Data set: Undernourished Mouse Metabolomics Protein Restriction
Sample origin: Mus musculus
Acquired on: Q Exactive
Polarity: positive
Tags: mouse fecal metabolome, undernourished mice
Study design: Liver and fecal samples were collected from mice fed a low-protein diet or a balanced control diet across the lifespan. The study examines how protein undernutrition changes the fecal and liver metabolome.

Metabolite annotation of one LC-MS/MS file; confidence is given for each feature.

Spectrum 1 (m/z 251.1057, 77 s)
m/z 56.050;26 [C3H6N+] 74.060;100 [C3H8NO+] 82.934;5 84.045;8 [C4H6NO+] 94.936;5 104.053;21 [C4H10NS+] 133.031;12 [C5H9O2S+] 137.046;52 150.058;41 [C5H12NO2S+] 157.096;11 [C7H13N2O2+ loss of C2H6O2S] 190.054;8 [C7H12NO3S+ loss of C2H7NO] 205.101;9 [C8H17N2O2S+ loss of CH2O2] 211.765;7 251.105;18 [C9H19N2O4S+ (precursor)].
Result: The ion is C9H19N2O4S+. Class: Carboxylic acids and derivatives.

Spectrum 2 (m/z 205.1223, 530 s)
m/z 51.052;5 62.969;6 82.993;7 149.023;14 149.096;11 [C10H13O+ loss of C3H4O] 175.076;7 [C11H11O2+ loss of C2H6] 177.127;8 [C12H17O+ loss of CO] 190.098;19 [C12H14O2+•] 205.122;100 [C13H17O2+ (precursor)].
Result: The ion is C13H17O2+.
Structure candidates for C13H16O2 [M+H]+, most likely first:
  6-methoxy-7,8-dimethyl-3,4-dihydro-2H-naphthalen-1-one, COc1cc2c(c(C)c1C)C(=O)CCC2 (15%)
  1,3-dimethoxy-2-[(1E)-3-methylbuta-1,3-dienyl]benzene, C=C(C)C=Cc1c(OC)cccc1OC (4%)
  something else (81%)

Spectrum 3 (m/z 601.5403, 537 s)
m/z 55.055;47 [C4H7+] 57.070;14 [C4H9+] 67.054;73 [C5H7+] 69.070;62 [C5H9+] 79.054;15 [C6H7+] 81.070;100 [C6H9+] 83.086;57 [C6H11+] 93.070;21 [C7H9+] 95.086;84 [C7H11+] 97.101;52 [C7H13+] 107.086;14 [C8H11+] 109.101;51 [C8H13+] 111.117;17 [C8H15+] 121.101;17 [C9H13+] 123.117;22 [C9H15+] 135.116;12 [C10H15+] 137.132;13 [C10H17+] 147.117;11 [C11H15+] 263.238;15 [C18H31O+] 279.231;13 [C18H31O2+] 529.498;66 [C36H65O2+ loss of H8O4] 547.508;57 [C36H67O3+ loss of 3 H2O].
Result: Likely formula C36H72O6 ([M+H]+, ion C36H73O6+).

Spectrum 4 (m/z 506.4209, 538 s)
m/z 69.070;8 [C5H9+] 81.070;11 [C6H9+] 95.086;10 [C7H11+] 120.873;6 137.096;9 [C9H13O+] 165.091;100 [C10H13O2+] 188.154;6 189.022;7 205.123;22 [C13H17O2+] 245.969;6 443.353;69 [C29H47O3+ loss of C2H9NO] 449.378;7.
Result: Best ion formula, uncertain: C31H56NO4+.

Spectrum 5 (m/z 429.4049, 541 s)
m/z 57.070;12 [C4H9+] 69.070;28 [C5H9+] 83.085;17 [C6H11+] 97.101;12 [C7H13+] 106.891;7 129.970;8 257.304;9 338.341;100 [C22H44NO+ loss of C3H9NO2].
Result: The ion is C25H53N2O3+.

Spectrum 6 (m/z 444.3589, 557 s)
m/z 164.083;6 165.091;19 [C10H13O2+] 203.107;100 [C13H15O2+] 426.347;14 [C27H44N3O+ loss of H2O].
Result: Best formula C27H45N3O2 as [M+H]+; not identified further.
